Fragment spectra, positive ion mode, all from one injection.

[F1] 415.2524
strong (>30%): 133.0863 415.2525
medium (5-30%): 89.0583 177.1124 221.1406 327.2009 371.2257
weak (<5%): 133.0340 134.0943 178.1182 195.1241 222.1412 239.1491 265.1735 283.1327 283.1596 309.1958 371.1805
Formula C18H38O10, ion [M+H]+. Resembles Nonaethylene glycol (OCCOCCOCCOCCOCCOCCOCCOCCOCCO) but not peak for peak; possibly an isomer. Elutes at 155 s.
Peak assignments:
  89.0583 C4H9O2+
  133.0863 C6H13O3+
  177.1124 C8H17O4+
  195.1241 C8H19O5+
  221.1406 C10H21O5+
  239.1491 C10H23O6+
  327.2009 C14H31O8+ (loss of C4H8O2)
  371.2257 C16H35O9+ (loss of C2H4O)
  415.2525 precursor

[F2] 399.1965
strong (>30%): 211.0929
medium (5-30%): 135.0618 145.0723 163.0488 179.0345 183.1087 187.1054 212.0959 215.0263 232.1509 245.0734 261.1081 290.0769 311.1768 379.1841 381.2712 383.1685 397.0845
Composition C18H32NaO8+; not identified further. Another ion of the same compound would help confirm this. Elutes at 187 s.
Peak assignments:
  179.0345 C9H7O4+
  211.0929 C9H16NaO4+
  383.1685 C17H28NaO8+ (loss of CH4)

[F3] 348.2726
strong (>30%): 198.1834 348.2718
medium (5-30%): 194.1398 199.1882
Likely formula C18H37NO5 ([M+H]+, ion C18H38NO5+). Elutes at 279 s.
Possible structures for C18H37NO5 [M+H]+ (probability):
  CCCCCCCCCC(=O)NCCOCCOCCOCCO (in silico) (0.23)
  other (0.77)
Peak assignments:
  194.1398 C8H20NO4+
  198.1834 C12H24NO+
  348.2718 precursor

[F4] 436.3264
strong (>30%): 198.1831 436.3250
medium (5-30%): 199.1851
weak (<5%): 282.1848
Likely formula C22H45NO7 ([M+H]+, ion C22H46NO7+). Elutes at 284 s.
Possible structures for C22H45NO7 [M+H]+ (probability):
  CCCCCCCCCC(=O)NCCOCCOCCOCCOCCOCCO (in silico) (0.23)
  other (0.77)
Peak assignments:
  198.1831 C12H24NO+
  436.3250 precursor

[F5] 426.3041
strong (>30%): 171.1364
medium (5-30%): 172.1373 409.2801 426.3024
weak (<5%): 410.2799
Likely formula C20H40O8 ([M+NH4]+, ion C20H44NO8+). Elutes at 294 s.
Possible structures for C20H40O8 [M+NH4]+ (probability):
  CCCCCCCC(=O)OCCOCCOCCOCCOCCOCCO (0.32)
  CCCCC(CC)C(=O)OCCOCCOCCOCCOCCOCCO (0.26)
  other (0.42)
Peak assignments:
  171.1364 C10H19O2+
  409.2801 C20H41O8+ (loss of NH3)
  426.3024 precursor

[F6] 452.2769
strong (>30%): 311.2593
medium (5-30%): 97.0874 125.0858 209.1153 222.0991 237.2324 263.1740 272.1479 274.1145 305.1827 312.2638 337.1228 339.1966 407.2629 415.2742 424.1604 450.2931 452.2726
Lipid: LPE 16:1 (C21H42NO7P, [M+H]+). Double-bond position and branching are not determined. Elutes at 317 s.
Peak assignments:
  209.1153 C12H17O3+
  263.1740 C13H28O3P+
  311.2593 C19H35O3+
  452.2726 precursor

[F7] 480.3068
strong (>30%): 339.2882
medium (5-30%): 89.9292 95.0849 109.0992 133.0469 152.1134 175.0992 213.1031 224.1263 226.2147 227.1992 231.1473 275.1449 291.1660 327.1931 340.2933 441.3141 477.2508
Lipid: LPE 18:1 (C23H46NO7P, [M+H]+). The chain is known only by its carbons and double bonds. Elutes at 350 s.
Peak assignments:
  95.0849 C7H11+
  109.0992 C8H13+
  224.1263 C12H18NO3+
  226.2147 C14H28NO+
  227.1992 C14H27O2+
  327.1931 C14H32O6P+
  339.2882 C21H39O3+

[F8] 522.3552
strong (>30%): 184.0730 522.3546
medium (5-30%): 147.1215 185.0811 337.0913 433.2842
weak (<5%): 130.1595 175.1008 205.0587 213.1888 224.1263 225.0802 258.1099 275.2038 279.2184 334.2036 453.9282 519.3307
Composition C26H53NO7P+; not identified further. Elutes at 352 s.
Peak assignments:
  184.0730 C5H15NO4P+
  185.0811 C9H13O4+
  224.1263 C12H18NO3+
  433.2842 C26H42O3P+ (loss of H11NO4)
  522.3546 precursor

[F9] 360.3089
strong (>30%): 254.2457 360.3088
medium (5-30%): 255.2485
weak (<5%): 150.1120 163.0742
Likely formula C20H41NO4 ([M+H]+, ion C20H42NO4+). Elutes at 361 s.
Possible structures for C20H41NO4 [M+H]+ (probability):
  CCCCCCCCCCCCN(CCOCCOCCO)C(C)=O (in silico) (0.14)
  other (0.86)
Peak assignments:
  254.2457 C16H32NO+
  360.3088 precursor

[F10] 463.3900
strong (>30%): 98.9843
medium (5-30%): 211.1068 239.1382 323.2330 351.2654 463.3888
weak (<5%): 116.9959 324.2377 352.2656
Likely formula C26H55O4P ([M+H]+, ion C26H56O4P+). Elutes at 571 s.
Possible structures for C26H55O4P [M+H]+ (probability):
  decyl dioctyl phosphate, CCCCCCCCCCOP(=O)(OCCCCCCCC)OCCCCCCCC (0.46)
  decyl bis(6-methylheptyl) phosphate, CCCCCCCCCCOP(=O)(OCCCCCC(C)C)OCCCCCC(C)C (0.08)
  bis(2-ethylhexyl) 8-methylnonyl phosphate, CCCCC(CC)COP(=O)(OCCCCCCCC(C)C)OCC(CC)CCCC (0.03)
  CCCCCCCCCCOP(=O)(OCC(CC)CCCC)OCC(CC)CCCC (in silico) (0.03)
  other (0.40)
Peak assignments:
  98.9843 H4O4P+
  211.1068 C8H20O4P+
  239.1382 C10H24O4P+
  323.2330 C16H36O4P+
  351.2654 C18H40O4P+
  463.3888 precursor

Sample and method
Source given for the study: environmental samples
Instrument: maXis
Sample metadata: setting: temperate forest facility; method: reverse phase C18, positive ESI, maXis II; material: soil swab near human cadaver; treatment: cadaver decomposition
Project: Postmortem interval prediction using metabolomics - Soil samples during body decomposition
